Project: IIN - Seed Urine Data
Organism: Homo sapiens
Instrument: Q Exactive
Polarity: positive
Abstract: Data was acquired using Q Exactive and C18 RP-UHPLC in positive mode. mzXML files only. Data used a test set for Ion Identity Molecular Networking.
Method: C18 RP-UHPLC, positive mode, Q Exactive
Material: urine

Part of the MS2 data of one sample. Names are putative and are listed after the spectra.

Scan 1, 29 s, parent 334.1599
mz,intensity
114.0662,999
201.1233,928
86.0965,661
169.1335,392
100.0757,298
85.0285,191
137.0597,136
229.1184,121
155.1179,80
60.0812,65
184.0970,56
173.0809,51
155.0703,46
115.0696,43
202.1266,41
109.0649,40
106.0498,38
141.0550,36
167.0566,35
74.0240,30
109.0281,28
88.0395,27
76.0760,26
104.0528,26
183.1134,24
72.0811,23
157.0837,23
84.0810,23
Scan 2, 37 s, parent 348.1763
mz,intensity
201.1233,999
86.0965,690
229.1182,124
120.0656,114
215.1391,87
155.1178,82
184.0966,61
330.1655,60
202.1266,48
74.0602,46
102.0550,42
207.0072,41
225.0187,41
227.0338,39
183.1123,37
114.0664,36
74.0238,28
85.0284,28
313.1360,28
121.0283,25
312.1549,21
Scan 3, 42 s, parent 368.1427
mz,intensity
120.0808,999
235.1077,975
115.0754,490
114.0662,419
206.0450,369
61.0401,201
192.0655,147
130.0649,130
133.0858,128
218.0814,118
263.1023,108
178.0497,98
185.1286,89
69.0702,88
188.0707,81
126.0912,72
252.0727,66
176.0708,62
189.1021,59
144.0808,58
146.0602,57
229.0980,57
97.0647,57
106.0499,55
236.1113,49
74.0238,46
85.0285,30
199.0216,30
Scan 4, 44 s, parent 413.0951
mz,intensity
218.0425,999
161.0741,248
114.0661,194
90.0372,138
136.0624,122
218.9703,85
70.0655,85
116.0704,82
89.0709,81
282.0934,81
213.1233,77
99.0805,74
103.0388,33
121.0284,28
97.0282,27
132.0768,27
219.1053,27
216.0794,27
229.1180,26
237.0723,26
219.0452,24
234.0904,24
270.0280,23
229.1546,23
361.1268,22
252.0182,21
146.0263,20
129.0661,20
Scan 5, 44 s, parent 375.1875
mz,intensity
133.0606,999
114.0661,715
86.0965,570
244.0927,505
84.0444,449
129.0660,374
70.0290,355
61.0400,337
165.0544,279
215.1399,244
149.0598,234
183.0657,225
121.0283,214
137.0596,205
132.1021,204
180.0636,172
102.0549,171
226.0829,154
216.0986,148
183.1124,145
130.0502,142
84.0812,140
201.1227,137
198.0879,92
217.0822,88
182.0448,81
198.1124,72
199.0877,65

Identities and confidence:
1 (334.1599): Ion C13H24N3O7+, likely [M+H]+ of C13H23N3O7; structure open.
Peaks: 60.0812 = C3H10N+; 85.0285 = C4H5O2+; 86.0965 = C5H12N+; 100.0757 = C5H10NO+; 109.0649 = C7H9O+; 114.0662 = C4H8N3O+; 137.0597 = C8H9O2+ loss of C5H15N3O5; 155.0703 = C8H11O3+ loss of C5H13N3O4; 155.1179 = C8H15N2O+ loss of C5H9NO6; 169.1335 = C9H17N2O+ loss of C4H7NO6; 173.0809 = C8H13O4+ loss of C5H11N3O3; 184.0970 = C9H14NO3+ loss of C4H10N2O4; 201.1233 = C9H17N2O3+ loss of C4H7NO4; 229.1184 = C10H17N2O4+ loss of C3H7NO3
2 (348.1763): Ion C14H26N3O7+, likely [M+H]+ of C14H25N3O7; structure open. (p = 0.99).
Peaks: 74.0602 = C3H8NO+; 86.0965 = C5H12N+; 102.0550 = C4H8NO2+; 120.0656 = C4H10NO3+; 155.1178 = C8H15N2O+ loss of C6H11NO6; 184.0966 = C9H14NO3+ loss of C5H12N2O4; 201.1233 = C9H17N2O3+ loss of C5H9NO4; 215.1391 = C10H19N2O3+ loss of C4H7NO4; 229.1182 = C10H17N2O4+ loss of C4H9NO3; 330.1655 = C14H24N3O6+ loss of H2O
Structure candidates for C14H25N3O7 [M+H]+, most likely first: Asp-Leu-Thr, CC(C)CC(NC(=O)C(N)CC(=O)O)C(=O)NC(C(=O)O)C(C)O, p=20%; Asp-Ile-Thr, CCC(C)C(NC(=O)C(N)CC(=O)O)C(=O)NC(C(=O)O)C(C)O, p=13%; not listed, p=67%
3 (368.1427): Ion C16H22N3O7+, likely [M+H]+ of C16H21N3O7; structure open.
Peaks: 69.0702 = C5H9+; 74.0238 = C2H4NO2+; 97.0647 = C6H9O+; 106.0499 = C3H8NO3+; 114.0662 = C4H8N3O+; 115.0754 = C6H11O2+; 120.0808 = C8H10N+; 126.0912 = C7H12NO+; 130.0649 = C9H8N+; 133.0858 = C6H13O3+; 144.0808 = C10H10N+; 146.0602 = C9H8NO+; 176.0708 = C10H10NO2+ loss of C6H12N2O5; 178.0497 = C9H8NO3+ loss of C7H14N2O4; 185.1286 = C9H17N2O2+ loss of C7H5NO5; 188.0707 = C11H10NO2+ loss of C5H12N2O5; 189.1021 = C11H13N2O+ loss of C5H9NO6; 192.0655 = C10H10NO3+ loss of C6H12N2O4; 206.0450 = C10H8NO4+ loss of C6H14N2O3; 218.0814 = C12H12NO3+ loss of C4H10N2O4; 229.0980 = C13H13N2O2+ loss of C3H9NO5; 235.1077 = C12H15N2O3+ loss of C4H7NO4; 263.1023 = C13H15N2O4+ loss of C3H7NO3
Structure candidates for C16H21N3O7 [M+H]+, most likely first: Asp-Phe-Ser, NC(CC(=O)O)C(=O)NC(Cc1ccccc1)C(=O)NC(CO)C(=O)O, p=49%; Phe-Asp-Ser, NC(Cc1ccccc1)C(=O)NC(CC(=O)O)C(=O)NC(CO)C(=O)O, p=4%; not listed, p=47%
4 (413.0951): Composition C18H18N2NaO8+; not identified further. This ion alone may not settle the call. (p = 0.96).
Peaks: 70.0655 = C4H8N+; 89.0709 = C3H9N2O+; 99.0805 = C6H11O+; 116.0704 = C5H10NO2+; 136.0624 = C7H8N2O+•; 218.0425 = C9H9NNaO4+ loss of C9H9NO4
5 (375.1875): Ion C15H27N4O7+, likely [M+H]+ of C15H26N4O7; structure open. (p = 0.94).
Peaks: 70.0290 = C3H4NO+; 84.0444 = C4H6NO+; 84.0812 = C5H10N+; 86.0965 = C5H12N+; 102.0549 = C4H8NO2+; 114.0661 = C4H8N3O+; 121.0283 = C7H5O2+; 129.0660 = C5H9N2O2+; 130.0502 = C5H8NO3+; 132.1021 = C6H14NO2+; 133.0606 = C4H9N2O3+; 137.0596 = C8H9O2+; 149.0598 = C9H9O2+; 165.0544 = C9H9O3+; 182.0448 = C8H8NO4+ loss of C7H19N3O3; 183.1124 = C9H15N2O2+ loss of C6H12N2O5; 198.0879 = C8H12N3O3+ loss of C7H15NO4; 198.1124 = C10H16NO3+ loss of C5H11N3O4; 201.1227 = C9H17N2O3+ loss of C6H10N2O4; 215.1399 = C10H19N2O3+ loss of C5H8N2O4; 216.0986 = C8H14N3O4+ loss of C7H13NO3; 217.0822 = C8H13N2O5+ loss of C7H14N2O2; 226.0829 = C9H12N3O4+ loss of C6H15NO3; 244.0927 = C9H14N3O5+ loss of C6H13NO2
